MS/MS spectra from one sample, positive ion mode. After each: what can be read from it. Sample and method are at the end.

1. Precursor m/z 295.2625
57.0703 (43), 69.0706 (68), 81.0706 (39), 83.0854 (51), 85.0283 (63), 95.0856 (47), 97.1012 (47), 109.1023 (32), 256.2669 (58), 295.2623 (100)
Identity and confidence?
The ion is C19H35O2+. (p = 1.00). RT = 5.7 min.
Annotated peaks: 57.0703: C4H9+; 69.0706: C5H9+; 81.0706: C6H9+; 83.0854: C6H11+; 85.0283: C4H5O2+; 95.0856: C7H11+; 97.1012: C7H13+; 295.2623: precursor

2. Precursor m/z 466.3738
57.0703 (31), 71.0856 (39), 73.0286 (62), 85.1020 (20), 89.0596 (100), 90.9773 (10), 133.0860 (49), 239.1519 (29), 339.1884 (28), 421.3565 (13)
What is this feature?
The ion is C24H52NO7+. Likely class: Carboxylic acids and derivatives. (p = 0.90). RT = 5.7 min.
Annotated peaks: 57.0703: C4H9+; 71.0856: C5H11+; 73.0286: C3H5O2+; 85.1020: C6H13+; 239.1519: C13H21NO3+•

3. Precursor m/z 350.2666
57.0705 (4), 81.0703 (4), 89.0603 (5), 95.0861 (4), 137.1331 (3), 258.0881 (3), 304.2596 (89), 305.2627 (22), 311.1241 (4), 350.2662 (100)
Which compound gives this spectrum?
Not annotated. RT = 5.8 min

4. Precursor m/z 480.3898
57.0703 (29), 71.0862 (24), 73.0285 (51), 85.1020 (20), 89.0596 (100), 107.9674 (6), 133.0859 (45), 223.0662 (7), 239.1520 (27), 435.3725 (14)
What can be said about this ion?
The ion is C25H54NO7+. Likely class: Carboxylic acids and derivatives. (p = 0.96). RT = 5.7 min.
Annotated peaks: 57.0703: C4H9+; 71.0862: C5H11+; 73.0285: C3H5O2+; 85.1020: C6H13+; 239.1520: C13H21NO3+•

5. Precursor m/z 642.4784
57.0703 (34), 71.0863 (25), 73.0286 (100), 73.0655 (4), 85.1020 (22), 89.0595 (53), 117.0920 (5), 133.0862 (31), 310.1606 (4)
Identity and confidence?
Ion C32H68NO11+, likely [M+NH4]+ of C32H64O11; structure open. (p = 0.97). RT = 5.6 min.
Candidates for C32H64O11 [M+NH4]+, with the chance of each: 0.15 CCCCCCCCCCCCCOCCOCCOCCOCCOCCOCCOCCOCCOCCOC=O (in silico); 0.05 CCCCCCCCCCCCCOCCOCCOCCOCCOCCOCCOCCOCCOCCC(=O)O; 0.80 something else
Annotated peaks: 57.0703: C4H9+; 71.0863: C5H11+; 73.0286: C3H5O2+; 85.1020: C6H13+; 89.0595: C4H9O2+; 133.0862: C6H13O3+

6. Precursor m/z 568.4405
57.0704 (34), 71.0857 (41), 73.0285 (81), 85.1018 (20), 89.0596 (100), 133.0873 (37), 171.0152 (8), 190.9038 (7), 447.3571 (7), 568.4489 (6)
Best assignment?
Ion C29H62NO9+, likely [M+NH4]+ of C29H58O9; structure open. Likely class: Carboxylic acids and derivatives. (p = 0.97). RT = 5.7 min.
Annotated peaks: 57.0704: C4H9+; 71.0857: C5H11+; 73.0285: C3H5O2+; 85.1018: C6H13+; 89.0596: C4H9O2+

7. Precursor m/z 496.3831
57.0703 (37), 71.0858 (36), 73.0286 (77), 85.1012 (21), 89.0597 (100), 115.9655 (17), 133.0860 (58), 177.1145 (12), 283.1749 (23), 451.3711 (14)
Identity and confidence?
Ion C25H54NO8+, likely [M+NH4]+ of C25H50O8; structure open. Likely class: Carboxylic acids and derivatives. (p = 0.91). RT = 5.6 min.
Candidates for C25H50O8 [M+NH4]+, with the chance of each: 0.18 CCCCCCCCCCCCOCCOCCOCCOCCOCCOCCOC=O (in silico); 0.82 something else
Annotated peaks: 57.0703: C4H9+; 71.0858: C5H11+; 73.0286: C3H5O2+; 85.1012: C6H13+; 89.0597: C4H9O2+; 133.0860: C6H13O3+; 177.1145: C11H15NO+•; 283.1749: C12H27O7+

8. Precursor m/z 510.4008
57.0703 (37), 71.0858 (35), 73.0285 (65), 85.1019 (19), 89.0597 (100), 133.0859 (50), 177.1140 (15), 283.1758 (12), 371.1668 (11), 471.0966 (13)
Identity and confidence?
Ion C26H56NO8+, likely [M+NH4]+ of C26H52O8; structure open. Likely class: Carboxylic acids and derivatives. (p = 0.98). RT = 5.7 min.
Candidates for C26H52O8 [M+NH4]+, with the chance of each: 0.05 CCCCCCCCCCCCCOCCOCCOCCOCCOCCOCCOC=O (in silico); 0.05 CCCCCCCCCCCCCC(=O)OCCOCCOCCOCCOCCOCCO; 0.90 something else
Annotated peaks: 57.0703: C4H9+; 71.0858: C5H11+; 73.0285: C3H5O2+; 85.1019: C6H13+; 89.0597: C4H9O2+; 133.0859: C6H13O3+; 177.1140: C11H15NO+•; 283.1758: C12H27O7+

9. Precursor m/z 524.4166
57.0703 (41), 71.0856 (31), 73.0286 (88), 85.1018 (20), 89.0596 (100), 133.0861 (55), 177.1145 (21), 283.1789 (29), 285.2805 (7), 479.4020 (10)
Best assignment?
The ion is C27H58NO8+. Likely class: Carboxylic acids and derivatives. (p = 0.99). RT = 5.7 min.
Annotated peaks: 57.0703: C4H9+; 71.0856: C5H11+; 73.0286: C3H5O2+; 85.1018: C6H13+; 283.1789: C15H25NO4+•

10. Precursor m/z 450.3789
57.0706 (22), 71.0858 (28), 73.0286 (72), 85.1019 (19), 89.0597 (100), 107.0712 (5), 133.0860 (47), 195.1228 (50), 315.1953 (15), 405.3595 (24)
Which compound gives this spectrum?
Ion C24H52NO6+, likely [M+NH4]+ of C24H48O6; structure open. Likely class: Carboxylic acids and derivatives. (p = 0.98). RT = 5.8 min.
Candidates for C24H48O6 [M+NH4]+, with the chance of each: 0.20 CCCCCCCCCCCCCCCOCCOCCOCCOCCOC=O (in silico); 0.80 something else
Annotated peaks: 57.0706: C4H9+; 71.0858: C5H11+; 73.0286: C3H5O2+; 85.1019: C6H13+; 107.0712: C4H11O3+; 195.1228: C8H19O5+; 405.3595: C23H49O5+ loss of CH3NO

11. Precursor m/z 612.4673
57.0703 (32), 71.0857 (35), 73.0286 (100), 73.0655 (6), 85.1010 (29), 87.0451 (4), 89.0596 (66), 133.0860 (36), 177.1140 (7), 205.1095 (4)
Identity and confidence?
Ion C31H66NO10+, likely [M+NH4]+ of C31H62O10; structure open. (p = 0.98). RT = 5.7 min.
Annotated peaks: 57.0703: C4H9+; 71.0857: C5H11+; 73.0286: C3H5O2+; 73.0655: C4H9O+; 85.1010: C6H13+; 89.0596: C4H9O2+; 133.0860: C6H13O3+

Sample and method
Mass spectrometer: Q Exactive
Preparation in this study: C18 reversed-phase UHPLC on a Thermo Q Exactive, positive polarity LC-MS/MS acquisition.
Method: C18 RP-UHPLC, positive mode, Q Exactive
Run type: standard
Study: ONR HumanStudy
MassIVE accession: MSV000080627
